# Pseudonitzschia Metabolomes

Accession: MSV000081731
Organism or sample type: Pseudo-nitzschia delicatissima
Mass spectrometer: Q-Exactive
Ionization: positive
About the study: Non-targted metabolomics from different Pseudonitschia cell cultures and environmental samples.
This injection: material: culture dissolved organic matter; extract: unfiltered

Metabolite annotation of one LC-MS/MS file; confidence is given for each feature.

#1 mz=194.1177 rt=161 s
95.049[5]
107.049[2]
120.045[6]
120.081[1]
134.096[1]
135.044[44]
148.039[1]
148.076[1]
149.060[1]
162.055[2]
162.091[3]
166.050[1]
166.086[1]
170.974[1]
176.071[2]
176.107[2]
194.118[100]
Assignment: Likely formula C11H15NO2 ([M+H]+, ion C11H16NO2+). Confidence 0.75.
Annotated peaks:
  194.118 precursor
  176.107 C11H14NO+ loss of H2O
  162.091 C10H12NO+ loss of CH4O
  135.044 C8H7O2+ loss of C3H9N
  120.045 C7H6NO+ loss of C4H10O
  107.049 C7H7O+ loss of C4H9NO
  95.049 C6H7O+ loss of C5H9NO

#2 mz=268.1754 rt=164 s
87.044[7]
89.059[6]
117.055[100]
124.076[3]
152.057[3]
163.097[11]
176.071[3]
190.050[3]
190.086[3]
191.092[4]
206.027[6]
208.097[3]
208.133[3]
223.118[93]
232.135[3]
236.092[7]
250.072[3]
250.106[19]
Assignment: Likely formula C11H22O6 ([M+NH4]+, ion C11H26NO6+). Likely class: Carboxylic acids and derivatives. Confidence 0.94.
Annotated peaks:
  223.118 C9H19O6+ loss of C2H7N
  163.097 C7H15O4+
  117.055 C5H9O3+
  89.059 C4H9O2+
  87.044 C4H7O2+
Structure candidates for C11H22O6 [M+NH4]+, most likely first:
  methyl 2-[2-[2-(2-ethoxyethoxy)ethoxy]ethoxy]acetate, CCOCCOCCOCCOCC(=O)OC, p=0.11
  not listed, p=0.89

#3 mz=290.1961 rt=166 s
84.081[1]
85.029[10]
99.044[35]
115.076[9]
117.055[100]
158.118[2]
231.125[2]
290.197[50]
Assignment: Ion formula probably C14H28NO5+. Confidence 0.51.
Annotated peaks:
  290.197 precursor
  117.055 C5H9O3+
  115.076 C6H11O2+
  99.044 C5H7O2+
  85.029 C4H5O2+

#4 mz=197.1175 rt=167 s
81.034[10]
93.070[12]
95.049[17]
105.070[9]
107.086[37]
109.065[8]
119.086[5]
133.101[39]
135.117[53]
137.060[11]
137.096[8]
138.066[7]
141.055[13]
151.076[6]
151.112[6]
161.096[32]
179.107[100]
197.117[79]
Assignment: [M+H]+, C11H16O3, O=C1C=C2C(C)(C)CC(O)CC2(C)O1, Loliolide [level 2]. (Organoheterocyclic compounds / Benzofurans).
Annotated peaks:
  197.117 precursor
  179.107 C11H15O2+ loss of H2O
  161.096 C11H13O+ loss of 2 H2O
  151.112 C10H15O+ loss of CH2O2
  151.076 C9H11O2+ loss of C2H6O
  137.096 C9H13O+ loss of C2H4O2
  137.060 C8H9O2+ loss of C3H8O
  135.117 C10H15+ loss of CH2O3
  133.101 C10H13+ loss of CH2O2 + H2O
  119.086 C9H11+ loss of C2H6O3
  109.065 C7H9O+ loss of C4H8O2
  107.086 C8H11+ loss of C3H6O3
  105.070 C8H9+ loss of C3H8O3
  95.049 C6H7O+
  93.070 C7H9+

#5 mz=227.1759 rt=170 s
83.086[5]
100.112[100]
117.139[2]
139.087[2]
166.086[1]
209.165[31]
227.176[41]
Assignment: Ion formula C12H23N2O2+; adduct and structure open. Confidence 1.00.
Annotated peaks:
  227.176 precursor
  209.165 C12H21N2O+ loss of H2O
  100.112 C6H14N+
  83.086 C6H11+

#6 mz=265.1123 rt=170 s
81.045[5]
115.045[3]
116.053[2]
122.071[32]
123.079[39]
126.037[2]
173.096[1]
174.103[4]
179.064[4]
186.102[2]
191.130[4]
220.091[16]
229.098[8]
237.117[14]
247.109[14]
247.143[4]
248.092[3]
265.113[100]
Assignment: Ion formula C12H17N4OS+; adduct and structure open. Confidence 0.93.
Annotated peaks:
  265.113 precursor
  237.117 C11H17N4S+ loss of CO
  220.091 C11H14N3S+ loss of CH3NO
  191.130 C10H15N4+ loss of C2H2OS
  186.102 C11H12N3+ loss of CH5NOS
  179.064 C9H11N2S+ loss of C3H6N2O
  174.103 C10H12N3+ loss of C2H5NOS
  126.037 C6H8NS+
  123.079 C6H9N3+•
  122.071 C6H8N3+
  81.045 C4H5N2+

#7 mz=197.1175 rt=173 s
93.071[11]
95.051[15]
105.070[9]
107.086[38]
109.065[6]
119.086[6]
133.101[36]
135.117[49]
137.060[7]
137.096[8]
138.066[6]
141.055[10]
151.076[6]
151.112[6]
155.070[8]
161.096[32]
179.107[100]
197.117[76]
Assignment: [M+H]+, C11H16O3, CC1(C)CC(O)CC2(C)OC(=O)C=C12, Loliolide [level 2]. Compound class: Organoheterocyclic compounds > Benzofurans.
Annotated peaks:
  197.117 precursor
  179.107 C11H15O2+ loss of H2O
  161.096 C11H13O+ loss of 2 H2O
  151.112 C10H15O+ loss of CH2O2
  151.076 C9H11O2+ loss of C2H6O
  137.096 C9H13O+ loss of C2H4O2
  137.060 C8H9O2+ loss of C3H8O
  135.117 C10H15+ loss of CH2O3
  133.101 C10H13+ loss of CH2O2 + H2O
  119.086 C9H11+ loss of C2H6O3
  109.065 C7H9O+ loss of C4H8O2
  107.086 C8H11+ loss of C3H6O3
  105.070 C8H9+ loss of C3H8O3

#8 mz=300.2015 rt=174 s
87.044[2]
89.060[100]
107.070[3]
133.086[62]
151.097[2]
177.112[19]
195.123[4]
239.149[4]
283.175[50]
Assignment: Hexaethylene glycol, OCCOCCOCCOCCOCCOCCO; C12H26O7, [M+NH4]+. No standard was run. Likely class: Organooxygen compounds. Confidence 0.95.
Annotated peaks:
  283.175 C12H27O7+ loss of NH3
  133.086 C6H13O3+ from *CCOCCOCCO
  89.060 C4H9O2+ from *CCOCCO
Structure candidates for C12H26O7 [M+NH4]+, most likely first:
  Hexaethylene glycol, OCCOCCOCCOCCOCCOCCO, p=0.95
  not listed, p=0.05

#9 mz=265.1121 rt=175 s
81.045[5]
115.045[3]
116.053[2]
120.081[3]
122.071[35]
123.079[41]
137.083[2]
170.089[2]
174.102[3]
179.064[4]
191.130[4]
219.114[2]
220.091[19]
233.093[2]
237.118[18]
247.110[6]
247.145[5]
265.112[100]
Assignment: Ion formula C12H17N4OS+; adduct and structure open. Confidence 0.93.
Annotated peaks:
  265.112 precursor
  237.118 C11H17N4S+ loss of CO
  220.091 C11H14N3S+ loss of CH3NO
  179.064 C9H11N2S+ loss of C3H6N2O
  174.102 C10H12N3+ loss of C2H5NOS
  137.083 C6H9N4+
  123.079 C6H9N3+•
  122.071 C6H8N3+
  120.081 C8H10N+
  116.053 C5H10NS+
  81.045 C4H5N2+

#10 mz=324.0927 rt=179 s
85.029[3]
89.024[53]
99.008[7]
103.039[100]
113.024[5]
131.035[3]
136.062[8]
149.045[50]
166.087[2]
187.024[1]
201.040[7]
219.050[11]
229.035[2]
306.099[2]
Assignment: Ion formula C11H18NO10+; adduct and structure open. Likely class: Carboxylic acids and derivatives. Confidence 0.99.
Annotated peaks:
  219.050 C8H11O7+
  201.040 C8H9O6+
  149.045 C5H9O5+
  113.024 C5H5O3+
  103.039 C4H7O3+
  99.008 C4H3O3+
  89.024 C3H5O3+

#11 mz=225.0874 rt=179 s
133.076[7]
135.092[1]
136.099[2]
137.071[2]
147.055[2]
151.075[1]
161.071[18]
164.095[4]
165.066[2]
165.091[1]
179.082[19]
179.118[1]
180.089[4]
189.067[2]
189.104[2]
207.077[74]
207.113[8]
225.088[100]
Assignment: Likely formula C10H12N2O4 ([M+H]+, ion C10H13N2O4+). Confidence 0.91.
Annotated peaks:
  225.088 precursor
  207.077 C10H11N2O3+ loss of H2O
  179.082 C9H11N2O2+ loss of CH2O2
  161.071 C9H9N2O+ loss of CH2O2 + H2O
  133.076 C8H9N2+ loss of C2H4O4
Structure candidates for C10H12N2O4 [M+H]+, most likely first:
  3-[5-(2-carboxyethyl)pyrazin-2-yl]propanoic acid, O=C(O)CCc1cnc(CCC(=O)O)cn1, p=0.23
  not listed, p=0.77

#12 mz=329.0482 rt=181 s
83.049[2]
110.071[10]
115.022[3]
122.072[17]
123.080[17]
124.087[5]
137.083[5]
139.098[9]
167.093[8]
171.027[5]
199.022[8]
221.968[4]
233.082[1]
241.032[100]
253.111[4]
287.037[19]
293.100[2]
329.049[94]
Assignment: Likely formula C11H14O10 ([M+Na]+, ion C11H14NaO10+). Likely class: Carboxylic acids and derivatives. This ion alone may not settle the call. Confidence 0.90.
Annotated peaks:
  329.049 precursor
  287.037 C9H12NaO9+ loss of C2H2O
  241.032 C8H10NaO7+ loss of C3H4O3
  199.022 C6H8NaO6+
  171.027 C5H8NaO5+

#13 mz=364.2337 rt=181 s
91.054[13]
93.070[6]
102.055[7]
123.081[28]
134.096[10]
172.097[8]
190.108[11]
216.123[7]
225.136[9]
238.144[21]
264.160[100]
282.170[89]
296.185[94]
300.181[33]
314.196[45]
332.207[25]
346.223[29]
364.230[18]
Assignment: Likely formula C17H33NO7 ([M+H]+, ion C17H34NO7+). Confidence 0.98.
Annotated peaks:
  364.230 precursor
  346.223 C17H32NO6+ loss of H2O
  332.207 C16H30NO6+ loss of CH4O
  314.196 C16H28NO5+ loss of CH6O2
  300.181 C15H26NO5+ loss of C2H8O2
  296.185 C16H26NO4+ loss of CH8O3
  282.170 C15H24NO4+ loss of C2H10O3
  264.160 C15H22NO3+
  216.123 C10H18NO4+
  190.108 C8H16NO4+
  172.097 C8H14NO3+
  134.096 C9H12N+
  123.081 C8H11O+
  102.055 C4H8NO2+
  93.070 C7H9+
  91.054 C7H7+

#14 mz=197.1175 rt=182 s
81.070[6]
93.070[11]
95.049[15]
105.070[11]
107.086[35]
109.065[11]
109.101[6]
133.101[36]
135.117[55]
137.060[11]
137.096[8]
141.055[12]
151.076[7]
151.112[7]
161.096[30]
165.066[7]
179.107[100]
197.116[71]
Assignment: Putatively Loliolide (C11H16O3, [M+H]+): CC1(C)CC(O)CC2(C)OC(=O)C=C12.
Annotated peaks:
  197.116 precursor
  179.107 C11H15O2+ loss of H2O
  161.096 C11H13O+ loss of 2 H2O
  151.112 C10H15O+ loss of CH2O2
  151.076 C9H11O2+ loss of C2H6O
  137.096 C9H13O+ loss of C2H4O2
  137.060 C8H9O2+ loss of C3H8O
  135.117 C10H15+ loss of CH2O3
  133.101 C10H13+ loss of CH2O2 + H2O
  109.101 C8H13+ loss of C3H4O3
  109.065 C7H9O+ loss of C4H8O2
  107.086 C8H11+ loss of C3H6O3
  105.070 C8H9+ loss of C3H8O3
  95.049 C6H7O+
  93.070 C7H9+
  81.070 C6H9+

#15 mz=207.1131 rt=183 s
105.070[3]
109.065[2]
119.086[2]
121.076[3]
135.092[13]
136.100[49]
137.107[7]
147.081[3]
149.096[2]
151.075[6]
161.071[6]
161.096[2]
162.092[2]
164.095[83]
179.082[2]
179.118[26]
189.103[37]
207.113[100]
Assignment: Ion formula C11H15N2O2+; adduct and structure open. Confidence 0.98.
Annotated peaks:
  207.113 precursor
  189.103 C11H13N2O+ loss of H2O
  179.118 C10H15N2O+ loss of CO
  164.095 C9H12N2O+•
  161.071 C9H9N2O+ loss of C2H6O
  151.075 C9H11O2+ loss of C2H4N2
  137.107 C8H13N2+ loss of C3H2O2
  136.100 C8H12N2+•
  135.092 C8H11N2+ loss of C3H4O2

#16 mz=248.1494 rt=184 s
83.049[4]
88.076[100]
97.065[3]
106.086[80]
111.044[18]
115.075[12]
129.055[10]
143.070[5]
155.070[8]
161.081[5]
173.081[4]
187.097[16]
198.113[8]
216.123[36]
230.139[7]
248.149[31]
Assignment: Likely formula C11H21NO5 ([M+H]+, ion C11H22NO5+). Confidence 1.00.
Annotated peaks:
  248.149 precursor
  230.139 C11H20NO4+ loss of H2O
  216.123 C10H18NO4+ loss of CH4O
  198.113 C10H16NO3+ loss of CH6O2
  187.097 C9H15O4+ loss of C2H7NO
  173.081 C8H13O4+ loss of C3H9NO
  161.081 C7H13O4+ loss of C4H9NO
  155.070 C8H11O3+ loss of C3H11NO2
  143.070 C7H11O3+
  129.055 C6H9O3+
  115.075 C6H11O2+
  111.044 C6H7O2+
  106.086 C4H12NO2+
  88.076 C4H10NO+
  83.049 C5H7O+
Structure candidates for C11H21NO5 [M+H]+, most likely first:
  7-[bis(2-hydroxyethyl)amino]-7-oxoheptanoic acid, O=C(O)CCCCCC(=O)N(CCO)CCO, p=0.08
  O=C(O)CCCCCC(=O)OCCNCCO (in silico), p=0.06
  not listed, p=0.86

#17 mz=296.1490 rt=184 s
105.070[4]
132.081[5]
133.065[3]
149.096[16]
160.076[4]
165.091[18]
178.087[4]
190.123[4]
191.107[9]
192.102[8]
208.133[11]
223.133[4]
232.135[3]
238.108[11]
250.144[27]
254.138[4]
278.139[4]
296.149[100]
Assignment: Likely formula C15H21NO5 ([M+H]+, ion C15H22NO5+). Confidence 0.89.
Annotated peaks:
  296.149 precursor
  278.139 C15H20NO4+ loss of H2O
  254.138 C13H20NO4+ loss of C2H2O
  250.144 C14H20NO3+ loss of CH2O2
  238.108 C12H16NO4+ loss of C3H6O
  223.133 C13H19O3+ loss of C2H3NO2
  208.133 C12H18NO2+ loss of C3H4O3
  192.102 C11H14NO2+
  191.107 C12H15O2+
  190.123 C12H16NO+
  178.087 C10H12NO2+
  165.091 C10H13O2+
  160.076 C10H10NO+
  149.096 C10H13O+
  133.065 C9H9O+
  132.081 C9H10N+
  105.070 C8H9+

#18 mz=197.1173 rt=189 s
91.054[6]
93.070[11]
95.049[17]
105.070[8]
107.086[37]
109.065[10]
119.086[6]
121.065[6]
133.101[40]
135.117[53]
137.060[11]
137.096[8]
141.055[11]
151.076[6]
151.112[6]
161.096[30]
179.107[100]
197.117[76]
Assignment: [M+H]+, C11H16O3, C12(C)CC(O)CC(C)(C)C1=CC(=O)O2, Loliolide [level 2]. Belongs to Organoheterocyclic compounds / Benzofurans.
Annotated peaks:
  197.117 precursor
  179.107 C11H15O2+ loss of H2O
  161.096 C11H13O+ loss of 2 H2O
  151.112 C10H15O+ loss of CH2O2
  151.076 C9H11O2+ loss of C2H6O
  137.096 C9H13O+ loss of C2H4O2
  137.060 C8H9O2+ loss of C3H8O
  135.117 C10H15+ loss of CH2O3
  133.101 C10H13+ loss of CH2O2 + H2O
  121.065 C8H9O+ loss of C3H8O2
  119.086 C9H11+ loss of C2H6O3
  109.065 C7H9O+ loss of C4H8O2
  107.086 C8H11+ loss of C3H6O3
  105.070 C8H9+ loss of C3H8O3
  95.049 C6H7O+
  93.070 C7H9+
  91.054 C7H7+

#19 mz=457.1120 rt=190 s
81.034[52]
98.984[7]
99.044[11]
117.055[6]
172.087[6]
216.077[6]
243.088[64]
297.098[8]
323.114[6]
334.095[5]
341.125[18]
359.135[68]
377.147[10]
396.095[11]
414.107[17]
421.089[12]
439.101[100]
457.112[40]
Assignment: [M+H]+ of C17H21N4O9P. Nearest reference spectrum flavin mononucleotide, Cc1cc2nc3c(=O)[nH]c(=O)nc-3n(CC(O)C(O)C(O)COP(=O)(O)O)c2cc1C; the fit is partial, so an isomer is as likely.
Annotated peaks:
  457.112 precursor
  439.101 C17H20N4O8P+ loss of H2O
  414.107 C16H21N3O8P+ loss of HNCO
  396.095 C16H19N3O7P+ loss of CH3NO2
  377.147 C17H21N4O6+ loss of HPO3
  359.135 C17H19N4O5+ loss of H3PO4
  341.125 C15H22N2O5P+
  243.088 C12H11N4O2+
  216.077 C11H10N3O2+
  172.087 C10H10N3+
  117.055 C5H9O3+
  99.044 C5H7O2+
  98.984 H4O4P+
  81.034 C5H5O+

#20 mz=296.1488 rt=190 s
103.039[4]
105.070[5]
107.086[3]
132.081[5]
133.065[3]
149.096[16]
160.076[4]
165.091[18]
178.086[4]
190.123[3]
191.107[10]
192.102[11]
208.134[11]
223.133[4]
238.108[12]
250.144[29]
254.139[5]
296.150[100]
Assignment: Likely formula C15H21NO5 ([M+H]+, ion C15H22NO5+). Confidence 0.89.
Annotated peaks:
  296.150 precursor
  254.139 C13H20NO4+ loss of C2H2O
  250.144 C14H20NO3+ loss of CH2O2
  238.108 C12H16NO4+ loss of C3H6O
  223.133 C13H19O3+ loss of C2H3NO2
  208.134 C12H18NO2+ loss of C3H4O3
  192.102 C11H14NO2+
  191.107 C12H15O2+
  190.123 C12H16NO+
  178.086 C10H12NO2+
  165.091 C10H13O2+
  160.076 C10H10NO+
  149.096 C10H13O+
  133.065 C9H9O+
  132.081 C9H10N+
  107.086 C8H11+
  105.070 C8H9+
  103.039 C4H7O3+

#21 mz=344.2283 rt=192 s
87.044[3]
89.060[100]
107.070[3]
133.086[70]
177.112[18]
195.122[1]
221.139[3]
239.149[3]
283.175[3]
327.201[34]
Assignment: heptaethylene glycol, OCCOCCOCCOCCOCCOCCOCCO; C14H30O8, [M+NH4]+. No standard was run. Likely class: Organooxygen compounds. Confidence 0.96.
Annotated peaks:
  327.201 C14H31O8+ loss of NH3
  177.112 C8H17O4+ from *CCOCCOCCOCCO
  133.086 C6H13O3+ from *CCOCCOCCO
  89.060 C4H9O2+ from *CCOCCO
Structure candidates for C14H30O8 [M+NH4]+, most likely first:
  heptaethylene glycol, OCCOCCOCCOCCOCCOCCOCCO, p=0.96
  not listed, p=0.04

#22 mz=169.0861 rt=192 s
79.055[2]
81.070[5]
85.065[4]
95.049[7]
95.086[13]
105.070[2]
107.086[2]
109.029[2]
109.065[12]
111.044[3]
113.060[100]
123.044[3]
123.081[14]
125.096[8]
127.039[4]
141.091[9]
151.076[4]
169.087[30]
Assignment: Ion formula C9H13O3+; adduct and structure open. Confidence 1.00.
Annotated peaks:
  169.087 precursor
  151.076 C9H11O2+ loss of H2O
  141.091 C8H13O2+ loss of CO
  127.039 C6H7O3+ loss of C3H6
  125.096 C8H13O+ loss of CO2
  123.081 C8H11O+ loss of CH2O2
  113.060 C6H9O2+ loss of C3H4O
  109.065 C7H9O+ loss of C2H4O2
  95.086 C7H11+ loss of C2H2O3
  95.049 C6H7O+ loss of C3H6O2
  81.070 C6H9+ loss of C3H4O3

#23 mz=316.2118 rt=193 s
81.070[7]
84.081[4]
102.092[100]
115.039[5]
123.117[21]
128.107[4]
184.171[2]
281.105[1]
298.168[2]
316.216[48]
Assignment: Likely formula C16H29NO5 ([M+H]+, ion C16H30NO5+). Likely class: Fatty Acyls. Confidence 0.91.
Annotated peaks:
  123.117 C9H15+
  115.039 C5H7O3+
  102.092 C5H12NO+
  81.070 C6H9+
Structure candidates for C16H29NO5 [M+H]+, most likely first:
  COC(=O)CCC(=O)OCCN1C(C)(C)CC(O)CC1(C)C, p=0.11
  CC1(C)CC(OC(=O)CCCC(=O)O)CC(C)(C)N1CCO (in silico), p=0.03
  COC(=O)CCC(=O)OC1CC(C)(C)N(CCO)C(C)(C)C1 (in silico), p=0.03
  not listed, p=0.83

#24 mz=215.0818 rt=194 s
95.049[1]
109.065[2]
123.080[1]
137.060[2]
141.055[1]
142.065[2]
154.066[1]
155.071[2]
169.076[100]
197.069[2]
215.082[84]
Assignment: Likely formula C12H10N2O2 ([M+H]+, ion C12H11N2O2+). Confidence 0.89.
Annotated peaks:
  215.082 precursor
  169.076 C11H9N2+ loss of CH2O2
Structure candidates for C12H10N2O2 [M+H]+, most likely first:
  4,9-dihydro-3H-pyrido[3,4-b]indole-3-carboxylic acid, O=C(O)C1Cc2c([nH]c3ccccc23)C=N1, p=0.46
  2,3-dihydro-1H-perimidine-2-carboxylic acid, O=C(O)C1Nc2cccc3cccc(c23)N1, p=0.04
  not listed, p=0.50

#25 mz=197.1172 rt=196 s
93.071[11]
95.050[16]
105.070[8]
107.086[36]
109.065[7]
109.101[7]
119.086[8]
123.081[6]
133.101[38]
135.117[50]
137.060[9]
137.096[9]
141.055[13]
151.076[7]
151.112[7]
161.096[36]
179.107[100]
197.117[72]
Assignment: [M+H]+ of Loliolide (C11H16O3); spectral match. CC1(C)CC(O)CC2(C)OC(=O)C=C12.
Annotated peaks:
  197.117 precursor
  179.107 C11H15O2+ loss of H2O
  161.096 C11H13O+ loss of 2 H2O
  151.112 C10H15O+ loss of CH2O2
  151.076 C9H11O2+ loss of C2H6O
  137.096 C9H13O+ loss of C2H4O2
  137.060 C8H9O2+ loss of C3H8O
  135.117 C10H15+ loss of CH2O3
  133.101 C10H13+ loss of CH2O2 + H2O
  123.081 C8H11O+ loss of C3H6O2
  119.086 C9H11+ loss of C2H6O3
  109.101 C8H13+ loss of C3H4O3
  109.065 C7H9O+ loss of C4H8O2
  107.086 C8H11+ loss of C3H6O3
  105.070 C8H9+ loss of C3H8O3

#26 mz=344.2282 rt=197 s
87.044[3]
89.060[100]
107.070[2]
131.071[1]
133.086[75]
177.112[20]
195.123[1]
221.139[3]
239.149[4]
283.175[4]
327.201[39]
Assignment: heptaethylene glycol, OCCOCCOCCOCCOCCOCCOCCO; C14H30O8, [M+NH4]+. No standard was run. Likely class: Organooxygen compounds. Confidence 0.96.
Annotated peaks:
  327.201 C14H31O8+ loss of NH3
  283.175 C12H27O7+ from *OCCOCCOCCOCCOCCOCCO
  239.149 C10H23O6+ from *OCCOCCOCCOCCOCCO
  177.112 C8H17O4+ from *CCOCCOCCOCCO
  133.086 C6H13O3+ from *CCOCCOCCO
  89.060 C4H9O2+ from *CCOCCO
Structure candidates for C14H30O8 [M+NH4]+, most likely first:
  heptaethylene glycol, OCCOCCOCCOCCOCCOCCOCCO, p=0.96
  not listed, p=0.04

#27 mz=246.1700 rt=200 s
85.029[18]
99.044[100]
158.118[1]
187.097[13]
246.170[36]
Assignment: Ion formula C12H24NO4+; adduct and structure open. Likely class: Fatty Acyls. Confidence 1.00.
Annotated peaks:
  246.170 precursor
  187.097 C9H15O4+ loss of C3H9N
  99.044 C5H7O2+
  85.029 C4H5O2+

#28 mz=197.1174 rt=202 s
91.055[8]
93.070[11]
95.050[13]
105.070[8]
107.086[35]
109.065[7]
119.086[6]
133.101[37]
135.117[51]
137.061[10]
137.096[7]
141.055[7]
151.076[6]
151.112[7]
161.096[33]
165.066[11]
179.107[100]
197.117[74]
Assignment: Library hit: Loliolide; C11H16O3; [M+H]+; CC1(C)CC(O)CC2(C)OC(=O)C=C12.
Annotated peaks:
  197.117 precursor
  179.107 C11H15O2+ loss of H2O
  161.096 C11H13O+ loss of 2 H2O
  151.112 C10H15O+ loss of CH2O2
  151.076 C9H11O2+ loss of C2H6O
  137.096 C9H13O+ loss of C2H4O2
  137.061 C8H9O2+ loss of C3H8O
  135.117 C10H15+ loss of CH2O3
  133.101 C10H13+ loss of CH2O2 + H2O
  119.086 C9H11+ loss of C2H6O3
  109.065 C7H9O+ loss of C4H8O2
  107.086 C8H11+ loss of C3H6O3
  105.070 C8H9+ loss of C3H8O3
  93.070 C7H9+

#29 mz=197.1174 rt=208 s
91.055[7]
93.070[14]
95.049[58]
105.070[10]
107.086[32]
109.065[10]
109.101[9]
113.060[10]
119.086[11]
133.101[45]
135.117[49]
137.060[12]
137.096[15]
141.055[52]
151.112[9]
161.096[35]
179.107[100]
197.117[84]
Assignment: Ion formula C11H17O3+; adduct and structure open. Confidence 1.00.
Annotated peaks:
  197.117 precursor
  179.107 C11H15O2+ loss of H2O
  161.096 C11H13O+ loss of 2 H2O
  151.112 C10H15O+ loss of CH2O2
  141.055 C7H9O3+ loss of C4H8
  137.096 C9H13O+ loss of C2H4O2
  137.060 C8H9O2+ loss of C3H8O
  135.117 C10H15+ loss of CH2O3
  133.101 C10H13+ loss of CH2O2 + H2O
  119.086 C9H11+ loss of C2H6O3
  113.060 C6H9O2+ loss of C5H8O
  109.101 C8H13+ loss of C3H4O3
  109.065 C7H9O+ loss of C4H8O2
  107.086 C8H11+ loss of C3H6O3
  105.070 C8H9+ loss of C3H8O3
  95.049 C6H7O+
  93.070 C7H9+
  91.055 C7H7+
